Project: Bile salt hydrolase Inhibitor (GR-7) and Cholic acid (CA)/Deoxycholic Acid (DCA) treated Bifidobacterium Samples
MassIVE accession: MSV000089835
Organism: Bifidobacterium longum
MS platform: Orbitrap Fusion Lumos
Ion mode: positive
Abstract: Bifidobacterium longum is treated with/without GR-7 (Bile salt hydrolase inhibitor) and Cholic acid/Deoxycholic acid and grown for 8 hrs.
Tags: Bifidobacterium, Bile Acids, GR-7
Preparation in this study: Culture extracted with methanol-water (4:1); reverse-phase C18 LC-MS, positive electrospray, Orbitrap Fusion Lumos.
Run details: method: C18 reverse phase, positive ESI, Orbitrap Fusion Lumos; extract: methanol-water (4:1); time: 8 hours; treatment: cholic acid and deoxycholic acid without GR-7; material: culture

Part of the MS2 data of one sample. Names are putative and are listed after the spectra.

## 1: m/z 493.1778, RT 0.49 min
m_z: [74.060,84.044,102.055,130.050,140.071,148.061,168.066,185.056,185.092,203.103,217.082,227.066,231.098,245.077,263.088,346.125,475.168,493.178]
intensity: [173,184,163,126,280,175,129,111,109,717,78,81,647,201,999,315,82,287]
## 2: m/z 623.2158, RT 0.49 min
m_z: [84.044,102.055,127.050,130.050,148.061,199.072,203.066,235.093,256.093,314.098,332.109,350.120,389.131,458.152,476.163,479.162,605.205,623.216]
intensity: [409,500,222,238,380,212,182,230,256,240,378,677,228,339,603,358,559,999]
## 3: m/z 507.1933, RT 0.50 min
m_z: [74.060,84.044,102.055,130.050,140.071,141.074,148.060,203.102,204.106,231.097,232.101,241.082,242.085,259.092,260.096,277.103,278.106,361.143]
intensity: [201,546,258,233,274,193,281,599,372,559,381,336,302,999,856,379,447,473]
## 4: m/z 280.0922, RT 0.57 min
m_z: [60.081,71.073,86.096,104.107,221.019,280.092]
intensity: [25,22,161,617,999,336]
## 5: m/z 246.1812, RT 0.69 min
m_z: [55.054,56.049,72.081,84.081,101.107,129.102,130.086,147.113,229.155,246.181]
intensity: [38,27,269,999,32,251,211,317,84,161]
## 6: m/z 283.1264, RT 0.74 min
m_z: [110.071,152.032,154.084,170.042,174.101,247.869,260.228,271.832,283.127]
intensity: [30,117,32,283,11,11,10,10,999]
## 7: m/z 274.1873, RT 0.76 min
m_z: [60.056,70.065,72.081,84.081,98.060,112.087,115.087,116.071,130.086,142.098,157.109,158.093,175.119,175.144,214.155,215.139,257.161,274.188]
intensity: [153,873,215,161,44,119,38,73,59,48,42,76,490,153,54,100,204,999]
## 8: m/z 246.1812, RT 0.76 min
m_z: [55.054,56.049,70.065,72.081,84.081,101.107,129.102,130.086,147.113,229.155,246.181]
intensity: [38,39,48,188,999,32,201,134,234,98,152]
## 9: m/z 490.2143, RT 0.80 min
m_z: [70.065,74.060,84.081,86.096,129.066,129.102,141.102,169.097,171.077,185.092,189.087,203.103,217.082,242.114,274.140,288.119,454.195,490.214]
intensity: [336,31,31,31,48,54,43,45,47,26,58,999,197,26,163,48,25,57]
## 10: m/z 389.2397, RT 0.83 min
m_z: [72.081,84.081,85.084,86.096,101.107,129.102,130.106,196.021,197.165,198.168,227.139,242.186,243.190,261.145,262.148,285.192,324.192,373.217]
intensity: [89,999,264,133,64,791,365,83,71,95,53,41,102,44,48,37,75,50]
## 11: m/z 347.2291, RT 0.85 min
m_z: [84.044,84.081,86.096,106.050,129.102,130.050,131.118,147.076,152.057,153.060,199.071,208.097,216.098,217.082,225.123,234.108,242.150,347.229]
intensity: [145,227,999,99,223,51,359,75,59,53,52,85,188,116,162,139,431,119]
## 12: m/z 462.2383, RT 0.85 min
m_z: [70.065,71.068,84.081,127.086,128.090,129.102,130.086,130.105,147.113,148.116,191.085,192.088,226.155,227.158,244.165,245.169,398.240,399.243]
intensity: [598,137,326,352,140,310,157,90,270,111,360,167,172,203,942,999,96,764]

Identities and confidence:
1 (493.1778): C18H29N4O12+; most likely C18H28N4O12 as [M+H]+. No structure assigned. Likely class: Polypeptides.
Candidates for C18H28N4O12 [M+H]+, with the chance of each: CC(O)C(N)C(=O)NC(CCC(=O)O)C(=O)NC(CC(=O)O)C(=O)NC(CCC(=O)O)C(=O)O (in silico) 0.18; not listed 0.82
Peak formulas, by exact mass: 74.060 C3H8NO+; 84.044 C4H6NO+; 102.055 C4H8NO2+; 130.050 C5H8NO3+; 140.071 C7H10NO2+; 148.061 C5H10NO4+; 168.066 C8H10NO3+; 185.056 C7H9N2O4+; 185.092 C8H13N2O3+; 203.103 C8H15N2O4+; 217.082 C8H13N2O5+; 227.066 C9H11N2O5+; 231.098 C9H15N2O5+; 245.077 C9H13N2O6+; 263.088 C9H15N2O7+; 346.125 C13H20N3O8+; 475.168 C18H27N4O11+; 493.178 precursor
2 (623.2158): C22H35N6O15+; most likely C22H34N6O15 as [M+H]+. No structure assigned. Likely class: Polypeptides.
Candidates for C22H34N6O15 [M+H]+, with the chance of each: NCC(=O)NC(CO)C(=O)NC(CCC(=O)O)C(=O)NC(CC(=O)O)C(=O)NC(CO)C(=O)NC(CCC(=O)O)C(=O)O (in silico) 0.20; not listed 0.80
Peak formulas, by exact mass: 84.044 C4H6NO+; 102.055 C4H8NO2+; 127.050 C5H7N2O2+; 130.050 C5H8NO3+; 148.061 C5H10NO4+; 256.093 C10H14N3O5+; 314.098 C12H16N3O7+; 332.109 C12H18N3O8+; 350.120 C12H20N3O9+; 389.131 C14H21N4O9+; 458.152 C17H24N5O10+; 476.163 C17H26N5O11+; 479.162 C17H27N4O12+; 605.205 C22H33N6O14+; 623.216 precursor
3 (507.1933): C19H31N4O12+; most likely C19H30N4O12 as [M+H]+. No structure assigned. Likely class: Polypeptides.
Candidates for C19H30N4O12 [M+H]+, with the chance of each: CC(O)C(N)C(=O)NC(CCC(=O)O)C(=O)NC(CCC(=O)O)C(=O)NC(CCC(=O)O)C(=O)O (in silico) 0.11; not listed 0.89
Peak formulas, by exact mass: 74.060 C3H8NO+; 84.044 C4H6NO+; 102.055 C4H8NO2+; 130.050 C5H8NO3+; 140.071 C7H10NO2+; 148.060 C5H10NO4+; 203.102 C8H15N2O4+; 231.097 C9H15N2O5+; 241.082 C10H13N2O5+; 259.092 C10H15N2O6+; 277.103 C10H17N2O7+
4 (280.0922): Glycero-3-phosphocholine, C[N+](C)(C)CCOP(=O)([O-])OCC(O)CO; C8H20NO6P, [M+Na]+. No standard was run.
Candidates for C8H20NO6P [M+Na]+, with the chance of each: Glycero-3-phosphocholine, C[N+](C)(C)CCOP(=O)([O-])OCC(O)CO 0.98; not listed 0.02
Peak formulas, by exact mass: 86.096 C5H12N+; 104.107 C5H14NO+ choline; 221.019 C5H11NaO6P+ from *CCOP(=O)([O-])OCC(O)CO; 280.092 precursor
5 (246.1812): C11H24N3O3+; most likely C11H23N3O3 as [M+H]+. No structure assigned. Likely class: Carboxylic acids and derivatives.
Candidates for C11H23N3O3 [M+H]+, with the chance of each: Lysylvaline, CC(C)C(NC(=O)C(N)CCCCN)C(=O)O 0.30; Valyllysine, CC(C)C(N)C(=O)NC(CCCCN)C(=O)O 0.05; not listed 0.65
Peak formulas, by exact mass: 72.081 C4H10N+; 84.081 C5H10N+; 129.102 C6H13N2O+; 130.086 C6H12NO2+; 147.113 C6H15N2O2+; 229.155 C11H21N2O3+; 246.181 precursor
6 (283.1264): C11H20N2NaO5+; most likely C11H20N2O5 as [M+Na]+. No structure assigned. Likely class: Carboxylic acids and derivatives.
Candidates for C11H20N2O5 [M+Na]+, with the chance of each: gamma-Glutamylleucine, CC(C)CC(NC(=O)CCC(N)C(=O)O)C(=O)O 0.13; gamma-Glu-Ile, CCC(C)C(NC(=O)CCC(N)C(=O)O)C(=O)O 0.05; Leu-Glu, CC(C)CC(N)C(=O)NC(CCC(=O)O)C(=O)O 0.04; Glu-Leu, CC(C)CC(NC(=O)C(N)CCC(=O)O)C(=O)O 0.03; not listed 0.75
Peak formulas, by exact mass: 152.032 C5H7NNaO3+; 154.084 C6H13NNaO2+; 170.042 C5H9NNaO4+; 283.127 precursor
7 (274.1873): C11H24N5O3+; most likely C11H23N5O3 as [M+H]+. No structure assigned. Likely class: Carboxylic acids and derivatives.
Candidates for C11H23N5O3 [M+H]+, with the chance of each: Arg-Val, CC(C)C(NC(=O)C(N)CCCNC(=N)N)C(=O)O 0.20; not listed 0.80
Peak formulas, by exact mass: 70.065 C4H8N+; 72.081 C4H10N+; 84.081 C5H10N+; 98.060 C5H8NO+; 112.087 C5H10N3+; 115.087 C5H11N2O+; 116.071 C5H10NO2+; 130.086 C6H12NO2+; 142.098 C6H12N3O+; 157.109 C6H13N4O+; 158.093 C6H12N3O2+; 175.119 C6H15N4O2+; 175.144 C8H19N2O2+; 214.155 C10H20N3O2+; 215.139 C10H19N2O3+; 257.161 C11H21N4O3+; 274.188 precursor
8 (246.1812): C11H24N3O3+; most likely C11H23N3O3 as [M+H]+. No structure assigned.
Candidates for C11H23N3O3 [M+H]+, with the chance of each: Lysylvaline, CC(C)C(NC(=O)C(N)CCCCN)C(=O)O 0.30; Valyllysine, CC(C)C(N)C(=O)NC(CCCCN)C(=O)O 0.05; not listed 0.65
Peak formulas, by exact mass: 70.065 C4H8N+; 72.081 C4H10N+; 84.081 C5H10N+; 129.102 C6H13N2O+; 130.086 C6H12NO2+; 147.113 C6H15N2O2+; 229.155 C11H21N2O3+; 246.181 precursor
9 (490.2143): C19H32N5O10+; most likely C19H31N5O10 as [M+H]+. No structure assigned. Likely class: Polypeptides.
Peak formulas, by exact mass: 70.065 C4H8N+; 129.066 C5H9N2O2+; 129.102 C6H13N2O+; 141.102 C7H13N2O+; 169.097 C8H13N2O2+; 171.077 C7H11N2O3+; 189.087 C7H13N2O4+; 203.103 C8H15N2O4+; 217.082 C8H13N2O5+; 274.140 C11H20N3O5+; 288.119 C11H18N3O6+; 490.214 precursor
10 (389.2397): C17H33N4O6+; most likely C17H32N4O6 as [M+H]+. No structure assigned. Likely class: Polypeptides.
Candidates for C17H32N4O6 [M+H]+, with the chance of each: Lys-Ile-Glu, CCC(C)C(NC(=O)C(N)CCCCN)C(=O)NC(CCC(=O)O)C(=O)O 0.16; Lys-Leu-Glu, CC(C)CC(NC(=O)C(N)CCCCN)C(=O)NC(CCC(=O)O)C(=O)O 0.06; not listed 0.78
Peak formulas, by exact mass: 72.081 C4H10N+; 84.081 C5H10N+; 86.096 C5H12N+; 101.107 C5H13N2+; 129.102 C6H13N2O+; 197.165 C11H21N2O+; 227.139 C11H19N2O3+; 242.186 C12H24N3O2+; 261.145 C11H21N2O5+; 324.192 C16H26N3O4+
11 (347.2291): C15H31N4O5+; most likely C15H30N4O5 as [M+H]+. No structure assigned. Likely class: Carboxylic acids and derivatives.
Peak formulas, by exact mass: 84.044 C4H6NO+; 84.081 C5H10N+; 86.096 C5H12N+; 106.050 C3H8NO3+; 129.102 C6H13N2O+; 130.050 C5H8NO3+; 131.118 C6H15N2O+; 147.076 C5H11N2O3+; 216.098 C8H14N3O4+; 217.082 C8H13N2O5+; 234.108 C8H16N3O5+; 242.150 C11H20N3O3+; 347.229 precursor
12 (462.2383): C19H36N5O6S+; most likely C19H35N5O6S as [M+H]+. No structure assigned. Likely class: Polypeptides.
Peak formulas, by exact mass: 70.065 C4H8N+; 84.081 C5H10N+; 127.086 C6H11N2O+; 129.102 C6H13N2O+; 130.086 C6H12NO2+; 147.113 C6H15N2O2+; 226.155 C11H20N3O2+; 227.158 C12H23N2S+; 244.165 C11H22N3O3+; 245.169 C12H25N2OS+; 398.240 C18H32N5O5+
